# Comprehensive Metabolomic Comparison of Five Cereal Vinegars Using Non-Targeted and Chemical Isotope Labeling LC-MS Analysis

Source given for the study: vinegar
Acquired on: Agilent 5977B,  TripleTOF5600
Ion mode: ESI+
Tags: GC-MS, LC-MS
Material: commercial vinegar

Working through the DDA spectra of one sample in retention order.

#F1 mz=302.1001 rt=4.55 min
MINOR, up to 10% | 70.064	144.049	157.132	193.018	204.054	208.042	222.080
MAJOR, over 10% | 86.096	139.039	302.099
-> Likely formula C14H17NO5 ([M+Na]+, ion C14H17NNaO5+). Likely class: Carboxylic acids and derivatives. This ion alone may not settle the call.
Fragment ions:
- m/z 70.064 C4H8N+
- m/z 86.096 C5H12N+
- m/z 139.039 C7H7O3+
- m/z 302.099 C14H17NNaO5+ (precursor)

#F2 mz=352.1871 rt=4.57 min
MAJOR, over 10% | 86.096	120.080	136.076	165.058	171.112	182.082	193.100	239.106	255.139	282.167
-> Likely formula C17H25N3O5 ([M+H]+, ion C17H26N3O5+). Likely class: Polypeptides.
Fragment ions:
- m/z 86.096 C5H12N+
- m/z 120.080 C8H10N+
- m/z 136.076 C8H10NO+
- m/z 165.058 C12H7N+•
- m/z 171.112 C8H15N2O2+
- m/z 182.082 C9H12NO3+
- m/z 193.100 C15H13+
- m/z 239.106 C16H15O2+
- m/z 255.139 C15H17N3O+•
Chance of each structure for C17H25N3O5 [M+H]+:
- 51% Leu-Gly-Tyr, CC(C)CC(N)C(=O)NCC(=O)NC(Cc1ccc(O)cc1)C(=O)O
- 7% Ile-Gly-Tyr, CCC(C)C(N)C(=O)NCC(=O)NC(Cc1ccc(O)cc1)C(=O)O
- 4% Gly-Leu-Tyr, CC(C)CC(NC(=O)CN)C(=O)NC(Cc1ccc(O)cc1)C(=O)O
- 38% something else

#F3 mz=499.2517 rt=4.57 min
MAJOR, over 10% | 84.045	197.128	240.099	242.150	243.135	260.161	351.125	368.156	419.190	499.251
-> Likely formula C21H34N6O8 ([M+H]+, ion C21H35N6O8+). Likely class: Polypeptides.
Fragment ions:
- m/z 84.045 C4H6NO+
- m/z 197.128 C10H17N2O2+
- m/z 240.099 C10H14N3O4+
- m/z 242.150 C11H20N3O3+
- m/z 260.161 C11H22N3O4+
- m/z 351.125 C10H19N6O8+
- m/z 368.156 C15H22N5O6+
- m/z 419.190 C15H27N6O8+ (loss of C6H8)
- m/z 499.251 C21H35N6O8+ (precursor)

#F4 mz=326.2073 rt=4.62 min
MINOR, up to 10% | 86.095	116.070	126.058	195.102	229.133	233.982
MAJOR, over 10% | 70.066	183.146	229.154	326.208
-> Likely formula C16H27N3O4 ([M+H]+, ion C16H28N3O4+).
Fragment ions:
- m/z 70.066 C4H8N+
- m/z 116.070 C5H10NO2+
- m/z 195.102 C11H15O3+
- m/z 229.154 C11H21N2O3+ (loss of C5H7NO)
- m/z 326.208 C16H28N3O4+ (precursor)
Chance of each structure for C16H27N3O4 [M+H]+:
- 15% Pro-Ile-Pro, CCC(C)C(NC(=O)C1CCCN1)C(=O)N1CCCC1C(=O)O
- 8% Ile-Pro-Pro, CCC(C)C(N)C(=O)N1CCCC1C(=O)N1CCCC1C(=O)O
- 7% Pro-Leu-Pro, CC(C)CC(NC(=O)C1CCCN1)C(=O)N1CCCC1C(=O)O
- 70% something else

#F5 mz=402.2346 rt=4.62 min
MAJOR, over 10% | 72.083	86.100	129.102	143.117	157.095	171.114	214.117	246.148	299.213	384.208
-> Likely formula C17H31N5O6 ([M+H]+, ion C17H32N5O6+).
Fragment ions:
- m/z 129.102 C6H13N2O+
- m/z 171.114 C8H15N2O2+
- m/z 246.148 C15H20NO2+

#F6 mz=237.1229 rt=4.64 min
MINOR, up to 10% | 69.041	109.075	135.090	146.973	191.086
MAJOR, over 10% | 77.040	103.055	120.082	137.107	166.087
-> Likely formula C12H16N2O3 ([M+H]+, ion C12H17N2O3+). Likely class: Carboxylic acids and derivatives.
Fragment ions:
- m/z 103.055 C8H7+
- m/z 109.075 C6H9N2+
- m/z 120.082 C8H10N+
- m/z 137.107 C8H13N2+
- m/z 166.087 C9H12NO2+ (loss of C3H5NO)
Chance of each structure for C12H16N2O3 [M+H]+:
- 29% beta-Ala-Phe, NCCC(=O)NC(Cc1ccccc1)C(=O)O
- 8% Ala-phe, CC(N)C(=O)NC(Cc1ccccc1)C(=O)O
- 63% something else

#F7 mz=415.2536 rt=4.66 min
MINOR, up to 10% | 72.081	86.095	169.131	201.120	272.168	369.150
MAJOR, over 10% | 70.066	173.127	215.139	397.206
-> Likely formula C19H34N4O6 ([M+H]+, ion C19H35N4O6+). Likely class: Polypeptides.
Fragment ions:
- m/z 70.066 C4H8N+
- m/z 72.081 C4H10N+
- m/z 215.139 C10H19N2O3+
Chance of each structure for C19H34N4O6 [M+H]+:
- 8% CCC(C)C(NC(=O)C(N)CO)C(=O)N1CCCC1C(=O)NC(C(=O)O)C(C)C (in silico)
- 4% CC(C)CC(NC(=O)C(N)CO)C(=O)N1CCCC1C(=O)NC(C(=O)O)C(C)C (in silico)
- 88% something else

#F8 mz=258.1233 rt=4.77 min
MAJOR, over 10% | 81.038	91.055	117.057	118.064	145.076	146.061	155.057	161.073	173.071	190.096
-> Likely formula C14H15N3O2 ([M+H]+, ion C14H16N3O2+).
Fragment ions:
- m/z 91.055 C7H7+
- m/z 117.057 C8H7N+•
- m/z 145.076 C9H9N2+
- m/z 146.061 C9H8NO+
- m/z 173.071 C10H9N2O+ (loss of C4H7NO)
- m/z 190.096 C10H12N3O+ (loss of C4H4O)

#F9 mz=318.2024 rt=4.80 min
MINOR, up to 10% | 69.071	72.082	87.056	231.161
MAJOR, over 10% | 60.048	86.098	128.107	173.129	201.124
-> Likely formula C14H27N3O5 ([M+H]+, ion C14H28N3O5+). Likely class: Carboxylic acids and derivatives.
Fragment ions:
- m/z 69.071 C5H9+
- m/z 87.056 C3H7N2O+
- m/z 128.107 C7H14NO+
- m/z 173.129 C8H17N2O2+
- m/z 201.124 C9H17N2O3+
Chance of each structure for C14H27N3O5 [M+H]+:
- 35% Ser-Ile-Val, CCC(C)C(NC(=O)C(N)CO)C(=O)NC(C(=O)O)C(C)C
- 11% Ser-Leu-Val, CC(C)CC(NC(=O)C(N)CO)C(=O)NC(C(=O)O)C(C)C
- 54% something else

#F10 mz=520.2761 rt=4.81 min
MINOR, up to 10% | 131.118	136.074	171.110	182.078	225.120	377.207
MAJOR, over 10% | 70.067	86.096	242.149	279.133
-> Likely formula C25H37N5O7 ([M+H]+, ion C25H38N5O7+).
Fragment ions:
- m/z 86.096 C5H12N+
- m/z 131.118 C6H15N2O+
- m/z 182.078 C4H12N3O5+
- m/z 225.120 C6H17N4O5+
- m/z 242.149 C11H20N3O3+
- m/z 377.207 C20H29N2O5+
Chance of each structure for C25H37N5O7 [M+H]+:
- 6% CC(C)CC(N)C(=O)NC(CCC(N)=O)C(=O)N1CCCC1C(=O)NC(Cc1ccc(O)cc1)C(=O)O (in silico)
- 4% CCC(C)C(N)C(=O)NC(CCC(N)=O)C(=O)N1CCCC1C(=O)NC(Cc1ccc(O)cc1)C(=O)O (in silico)
- 90% something else

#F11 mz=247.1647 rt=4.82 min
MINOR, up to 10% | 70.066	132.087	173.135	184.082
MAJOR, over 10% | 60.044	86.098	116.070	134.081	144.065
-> Likely formula C11H22N2O4 ([M+H]+, ion C11H23N2O4+). Likely class: Carboxylic acids and derivatives.
Fragment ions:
- m/z 60.044 C2H6NO+
- m/z 86.098 C5H12N+
- m/z 116.070 C5H10NO2+
- m/z 134.081 C5H12NO3+
- m/z 144.065 C6H10NO3+
Chance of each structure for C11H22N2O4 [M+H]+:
- 10% CCC(C)C(N)C(=O)NC(C(=O)OC)C(C)O (in silico)
- 90% something else

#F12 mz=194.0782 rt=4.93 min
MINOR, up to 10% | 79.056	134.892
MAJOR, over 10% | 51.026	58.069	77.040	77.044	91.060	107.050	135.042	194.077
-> Likely formula C8H13NO3 ([M+Na]+, ion C8H13NNaO3+). This ion alone may not settle the call.
Fragment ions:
- m/z 77.040 C6H5+
- m/z 107.050 C7H7O+ (loss of CH6NNaO2)
- m/z 135.042 C6H8NaO2+ (loss of C2H5NO)
- m/z 194.077 C8H13NNaO3+ (precursor)

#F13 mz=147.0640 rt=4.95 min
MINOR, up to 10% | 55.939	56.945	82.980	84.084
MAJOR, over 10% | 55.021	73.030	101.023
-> Likely formula C6H10O4 ([M+H]+, ion C6H11O4+).
Fragment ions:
- m/z 73.030 C3H5O2+ (loss of C3H6O2)
- m/z 101.023 C4H5O3+ (loss of C2H6O)
Chance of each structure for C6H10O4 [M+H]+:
- 49% 4-Ethoxy-4-oxobutanoic acid, CCOC(=O)CCC(=O)O
- 51% something else

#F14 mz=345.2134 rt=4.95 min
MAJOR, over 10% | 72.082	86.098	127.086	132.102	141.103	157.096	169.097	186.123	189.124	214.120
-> Likely formula C15H28N4O5 ([M+H]+, ion C15H29N4O5+).
Fragment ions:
- m/z 86.098 C5H12N+
- m/z 127.086 C6H11N2O+
- m/z 132.102 C6H14NO2+
- m/z 141.103 C7H13N2O+
- m/z 169.097 C8H13N2O2+
- m/z 186.123 C8H16N3O2+
- m/z 189.124 C8H17N2O3+
Chance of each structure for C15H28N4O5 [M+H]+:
- 11% Asn-Val-Ile, CCC(C)C(NC(=O)C(NC(=O)C(N)CC(N)=O)C(C)C)C(=O)O
- 5% Asn-Val-Leu, CC(C)CC(NC(=O)C(NC(=O)C(N)CC(N)=O)C(C)C)C(=O)O
- 84% something else

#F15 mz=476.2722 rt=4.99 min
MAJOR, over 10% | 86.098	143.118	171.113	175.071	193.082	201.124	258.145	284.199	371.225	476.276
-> Likely formula C20H37N5O8 ([M+H]+, ion C20H38N5O8+).
Fragment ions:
- m/z 86.098 C5H12N+
- m/z 143.118 C7H15N2O+
- m/z 171.113 C8H15N2O2+
- m/z 175.071 C6H11N2O4+
- m/z 193.082 C6H13N2O5+
- m/z 201.124 C9H17N2O3+
- m/z 258.145 C11H20N3O4+
- m/z 476.276 C20H38N5O8+ (precursor)

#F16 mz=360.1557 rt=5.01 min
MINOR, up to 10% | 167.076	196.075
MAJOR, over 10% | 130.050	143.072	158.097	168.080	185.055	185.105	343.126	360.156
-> Likely formula C18H21N3O5 ([M+H]+, ion C18H22N3O5+). Likely class: Carboxylic acids and derivatives.
Fragment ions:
- m/z 130.050 C5H8NO3+
- m/z 158.097 C11H12N+
- m/z 168.080 C12H10N+
- m/z 185.055 C7H9N2O4+
- m/z 196.075 C13H10NO+
- m/z 360.156 C18H22N3O5+ (precursor)
Chance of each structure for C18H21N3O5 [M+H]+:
- 10% CC1NC(C(=O)NC(CCC(=O)O)C(=O)O)Cc2c1[nH]c1ccccc21 (in silico)
- 90% something else

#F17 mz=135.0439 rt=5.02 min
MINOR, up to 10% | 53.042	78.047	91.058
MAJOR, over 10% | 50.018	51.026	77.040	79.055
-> Composition C8H7O2+; not identified further.
Fragment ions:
- m/z 77.040 C6H5+ (loss of C2H2O2)
- m/z 79.055 C6H7+ (loss of C2O2)

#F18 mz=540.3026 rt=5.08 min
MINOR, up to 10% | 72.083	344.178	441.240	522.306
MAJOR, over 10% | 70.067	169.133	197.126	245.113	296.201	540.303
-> Likely formula C25H41N5O8 ([M+H]+, ion C25H42N5O8+).
Fragment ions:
- m/z 169.133 C9H17N2O+
- m/z 197.126 C5H17N4O4+
- m/z 245.113 C10H17N2O5+
- m/z 296.201 C20H26NO+
- m/z 344.178 C10H26N5O8+
- m/z 540.303 C25H42N5O8+ (precursor)
Chance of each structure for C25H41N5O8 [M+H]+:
- 17% CC(C)C(N)C(=O)N1CCCC1C(=O)NC(C(=O)N1CCCC1C(=O)NC(CCC(=O)O)C(=O)O)C(C)C (in silico)
- 83% something else

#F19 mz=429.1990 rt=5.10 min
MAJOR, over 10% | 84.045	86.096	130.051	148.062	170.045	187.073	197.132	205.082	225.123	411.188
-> Likely formula C18H28N4O8 ([M+H]+, ion C18H29N4O8+). Likely class: Polypeptides.
Fragment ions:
- m/z 84.045 C4H6NO+
- m/z 86.096 C5H12N+
- m/z 130.051 C5H8NO3+
- m/z 170.045 C7H8NO4+
- m/z 187.073 C10H9N3O+•
- m/z 197.132 C15H17+
- m/z 205.082 C7H13N2O5+
- m/z 225.123 C11H17N2O3+
- m/z 411.188 C18H27N4O7+ (loss of H2O)

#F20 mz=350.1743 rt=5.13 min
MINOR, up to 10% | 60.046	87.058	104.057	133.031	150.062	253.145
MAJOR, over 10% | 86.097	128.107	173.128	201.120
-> Likely formula C14H27N3O5S ([M+H]+, ion C14H28N3O5S+). Likely class: Carboxylic acids and derivatives.
Fragment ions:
- m/z 86.097 C5H12N+
- m/z 128.107 C7H14NO+
- m/z 173.128 C8H17N2O2+
Chance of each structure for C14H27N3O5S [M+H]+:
- 11% Ser-Ile-Met, CCC(C)C(NC(=O)C(N)CO)C(=O)NC(CCSC)C(=O)O
- 6% Ser-Leu-Met, CSCCC(NC(=O)C(CC(C)C)NC(=O)C(N)CO)C(=O)O
- 83% something else

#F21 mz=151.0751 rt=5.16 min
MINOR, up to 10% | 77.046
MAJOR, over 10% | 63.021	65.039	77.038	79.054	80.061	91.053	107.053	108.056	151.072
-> Composition C9H11O2+; not identified further.
Fragment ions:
- m/z 65.039 C5H5+ (loss of C4H6O2)
- m/z 77.038 C6H5+ (loss of C3H6O2)
- m/z 79.054 C6H7+ (loss of C3H4O2)
- m/z 91.053 C7H7+ (loss of C2H4O2)
- m/z 108.056 C7H8O+•

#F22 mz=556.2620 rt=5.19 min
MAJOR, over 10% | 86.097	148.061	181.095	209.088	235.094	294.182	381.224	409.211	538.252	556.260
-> Likely formula C24H37N5O10 ([M+H]+, ion C24H38N5O10+). Likely class: Polypeptides.
Fragment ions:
- m/z 86.097 C5H12N+
- m/z 209.088 C5H13N4O5+
- m/z 235.094 C8H15N2O6+
- m/z 294.182 C15H24N3O3+
- m/z 381.224 C16H33N2O8+
- m/z 538.252 C24H36N5O9+ (loss of H2O)
- m/z 556.260 C24H38N5O10+ (precursor)

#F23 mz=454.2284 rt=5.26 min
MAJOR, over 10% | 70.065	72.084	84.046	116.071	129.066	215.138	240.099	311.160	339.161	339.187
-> Likely formula C20H31N5O7 ([M+H]+, ion C20H32N5O7+).
Fragment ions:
- m/z 70.065 C4H8N+
- m/z 116.071 C5H10NO2+
- m/z 129.066 C5H9N2O2+
- m/z 215.138 C10H19N2O3+
- m/z 240.099 C10H14N3O4+
- m/z 311.160 C15H23N2O5+
- m/z 339.187 C12H27N4O7+
Chance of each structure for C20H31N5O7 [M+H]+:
- 17% CC(C)C(NC(=O)C(CCC(N)=O)NC(=O)C1CCC(=O)N1)C(=O)N1CCCC1C(=O)O (in silico)
- 83% something else

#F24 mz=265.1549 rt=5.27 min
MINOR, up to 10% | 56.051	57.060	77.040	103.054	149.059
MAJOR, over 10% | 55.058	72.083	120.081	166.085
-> C14H20N2O3, seen as [M+H]+. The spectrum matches Valylphenylalanine, CC(C)C(N)C(=O)NC(Cc1ccccc1)C(=O)O (MSI level 2).
Fragment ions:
- m/z 77.040 C6H5+ phenyl
- m/z 103.054 C8H7+
- m/z 120.081 C8H10N+ phenylalanine immonium
- m/z 149.059 C9H9O2+ from *C(Cc1ccccc1)C(=O)O
- m/z 166.085 C9H12NO2+ from *NC(Cc1ccccc1)C(=O)O

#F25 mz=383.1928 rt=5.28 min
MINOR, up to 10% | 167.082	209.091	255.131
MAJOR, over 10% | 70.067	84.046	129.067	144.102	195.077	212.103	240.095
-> Likely formula C17H26N4O6 ([M+H]+, ion C17H27N4O6+). Likely class: Carboxylic acids and derivatives.
Fragment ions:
- m/z 84.046 C4H6NO+
- m/z 129.067 C5H9N2O2+
- m/z 144.102 C7H14NO2+
- m/z 167.082 C8H11N2O2+
- m/z 195.077 C9H11N2O3+
- m/z 209.091 C10H13N2O3+
- m/z 212.103 C9H14N3O3+
- m/z 255.131 C7H19N4O6+
Chance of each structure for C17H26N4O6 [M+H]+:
- 21% CCOC(=O)C1CCCN1C(=O)C(CCC(N)=O)NC(=O)C1CCC(=O)N1 (in silico)
- 79% something else

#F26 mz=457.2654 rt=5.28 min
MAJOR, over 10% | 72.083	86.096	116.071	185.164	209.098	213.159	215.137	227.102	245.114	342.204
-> Likely formula C21H36N4O7 ([M+H]+, ion C21H37N4O7+).
Fragment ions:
- m/z 86.096 C5H12N+
- m/z 116.071 C5H10NO2+
- m/z 185.164 C10H21N2O+
- m/z 209.098 C15H13O+
- m/z 213.159 C11H21N2O2+
- m/z 227.102 C10H15N2O4+
- m/z 245.114 C10H17N2O5+
- m/z 342.204 C16H28N3O5+
Chance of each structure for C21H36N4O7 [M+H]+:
- 8% CC(C)CC(NC(=O)C(N)C(C)C)C(=O)NC(CCC(=O)O)C(=O)N1CCCC1C(=O)O (in silico)
- 5% CCC(C)C(NC(=O)C(N)C(C)C)C(=O)NC(CCC(=O)O)C(=O)N1CCCC1C(=O)O (in silico)
- 87% something else

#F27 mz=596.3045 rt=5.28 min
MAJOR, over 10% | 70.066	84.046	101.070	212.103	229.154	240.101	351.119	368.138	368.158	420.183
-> Likely formula C26H41N7O9 ([M+H]+, ion C26H42N7O9+). Likely class: Polypeptides.
Fragment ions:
- m/z 70.066 C4H8N+
- m/z 101.070 C4H9N2O+
- m/z 212.103 C9H14N3O3+
- m/z 351.119 C16H19N2O7+
- m/z 368.158 C15H22N5O6+

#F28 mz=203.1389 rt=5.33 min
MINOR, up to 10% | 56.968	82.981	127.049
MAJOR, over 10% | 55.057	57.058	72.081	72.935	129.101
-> Likely formula C9H18N2O3 ([M+H]+, ion C9H19N2O3+). Likely class: Carboxylic acids and derivatives.
Fragment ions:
- m/z 72.081 C4H10N+

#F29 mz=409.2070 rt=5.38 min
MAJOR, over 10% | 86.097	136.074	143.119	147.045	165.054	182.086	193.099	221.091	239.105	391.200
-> Likely formula C19H28N4O6 ([M+H]+, ion C19H29N4O6+). Likely class: Polypeptides.
Fragment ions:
- m/z 86.097 C5H12N+
- m/z 147.045 C9H7O2+
- m/z 165.054 C9H9O3+
- m/z 221.091 C11H13N2O3+
- m/z 239.105 C11H15N2O4+
- m/z 391.200 C19H27N4O5+ (loss of H2O)

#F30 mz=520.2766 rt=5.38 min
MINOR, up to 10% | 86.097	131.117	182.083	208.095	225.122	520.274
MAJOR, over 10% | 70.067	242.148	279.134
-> Composition C25H38N5O7+; not identified further.
Fragment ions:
- m/z 86.097 C5H12N+
- m/z 242.148 C6H20N5O5+
- m/z 279.134 C14H19N2O4+
- m/z 520.274 C25H38N5O7+ (precursor)

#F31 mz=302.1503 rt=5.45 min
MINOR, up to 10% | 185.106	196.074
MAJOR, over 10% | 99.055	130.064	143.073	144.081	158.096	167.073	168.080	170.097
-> Likely formula C16H19N3O3 ([M+H]+, ion C16H20N3O3+). Likely class: Harmala alkaloids.
Fragment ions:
- m/z 99.055 C4H7N2O+
- m/z 143.073 C10H9N+•
- m/z 144.081 C10H10N+
- m/z 158.096 C11H12N+
- m/z 167.073 C12H9N+•
- m/z 168.080 C12H10N+
- m/z 170.097 C12H12N+
Chance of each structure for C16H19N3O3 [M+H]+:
- 19% CC(NC(=O)C1Cc2c([nH]c3ccccc23)C(C)N1)C(=O)O (in silico)
- 81% something else

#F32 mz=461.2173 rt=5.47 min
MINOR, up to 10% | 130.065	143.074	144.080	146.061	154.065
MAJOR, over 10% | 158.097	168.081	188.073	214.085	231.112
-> Composition C26H29N4O4+; not identified further.
Fragment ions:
- m/z 130.065 C9H8N+
- m/z 154.065 C11H8N+
- m/z 158.097 C11H12N+
- m/z 168.081 C12H10N+
- m/z 214.085 C13H12NO2+
- m/z 231.112 C13H15N2O2+

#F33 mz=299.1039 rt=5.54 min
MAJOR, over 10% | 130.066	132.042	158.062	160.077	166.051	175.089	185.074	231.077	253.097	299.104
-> Likely formula C16H14N2O4 ([M+H]+, ion C16H15N2O4+).
Fragment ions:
- m/z 130.066 C9H8N+
- m/z 160.077 C10H10NO+
- m/z 166.051 C8H8NO3+
- m/z 231.077 C12H11N2O3+ (loss of C4H4O)
- m/z 253.097 C15H13N2O2+ (loss of CH2O2)
- m/z 299.104 C16H15N2O4+ (precursor)
Chance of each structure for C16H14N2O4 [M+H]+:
- 13% O=C(O)C1CC2(C(=O)Nc3ccccc32)C(c2ccco2)N1 (in silico)
- 87% something else

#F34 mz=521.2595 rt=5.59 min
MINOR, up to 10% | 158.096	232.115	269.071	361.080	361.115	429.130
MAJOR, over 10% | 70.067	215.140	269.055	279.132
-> Likely formula C25H36N4O8 ([M+H]+, ion C25H37N4O8+).
Fragment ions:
- m/z 158.096 C11H12N+
- m/z 215.140 C10H19N2O3+
- m/z 269.055 C14H9N2O4+
- m/z 361.115 C16H17N4O6+

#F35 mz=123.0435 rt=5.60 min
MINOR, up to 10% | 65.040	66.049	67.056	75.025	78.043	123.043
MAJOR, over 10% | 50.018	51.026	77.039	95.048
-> 4-hydroxybenzaldehyde, C7H6O2, [M+H]+, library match (level 2). SMILES O=Cc1ccc(O)cc1.
Fragment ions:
- m/z 77.039 C6H5+ phenyl

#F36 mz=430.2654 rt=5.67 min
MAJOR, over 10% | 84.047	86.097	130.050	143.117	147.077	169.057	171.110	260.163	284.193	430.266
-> Likely formula C19H35N5O6 ([M+H]+, ion C19H36N5O6+). Likely class: Polypeptides.
Fragment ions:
- m/z 86.097 C5H12N+
- m/z 130.050 C5H8NO3+
- m/z 147.077 C5H11N2O3+
- m/z 284.193 C9H26N5O5+
- m/z 430.266 C19H36N5O6+ (precursor)
Chance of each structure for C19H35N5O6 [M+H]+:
- 9% CC(C)CC(NC(=O)C(NC(=O)C(C)N)C(C)C)C(=O)NC(CCC(N)=O)C(=O)O (in silico)
- 3% CCC(C)C(NC(=O)C(NC(=O)C(C)N)C(C)C)C(=O)NC(CCC(N)=O)C(=O)O (in silico)
- 88% something else

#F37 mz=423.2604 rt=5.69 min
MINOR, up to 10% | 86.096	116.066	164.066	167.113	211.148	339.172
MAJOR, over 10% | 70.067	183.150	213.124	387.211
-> Likely formula C21H34N4O5 ([M+H]+, ion C21H35N4O5+). Likely class: Polypeptides.
Fragment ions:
- m/z 183.150 C10H19N2O+
- m/z 213.124 C10H17N2O3+
Chance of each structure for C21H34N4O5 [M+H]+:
- 8% CCC(C)C(NC(=O)C1CCCN1)C(=O)N1CCCC1C(=O)N1CCCC1C(=O)O (in silico)
- 4% CC(C)CC(NC(=O)C1CCCN1)C(=O)N1CCCC1C(=O)N1CCCC1C(=O)O (in silico)
- 88% something else

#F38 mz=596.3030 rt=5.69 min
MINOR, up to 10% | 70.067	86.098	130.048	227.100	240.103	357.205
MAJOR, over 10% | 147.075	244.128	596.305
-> Composition C26H42N7O9+; not identified further. Likely class: Polypeptides.
Fragment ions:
- m/z 240.103 C15H14NO2+
- m/z 244.128 C10H18N3O4+
- m/z 596.305 C26H42N7O9+ (precursor)
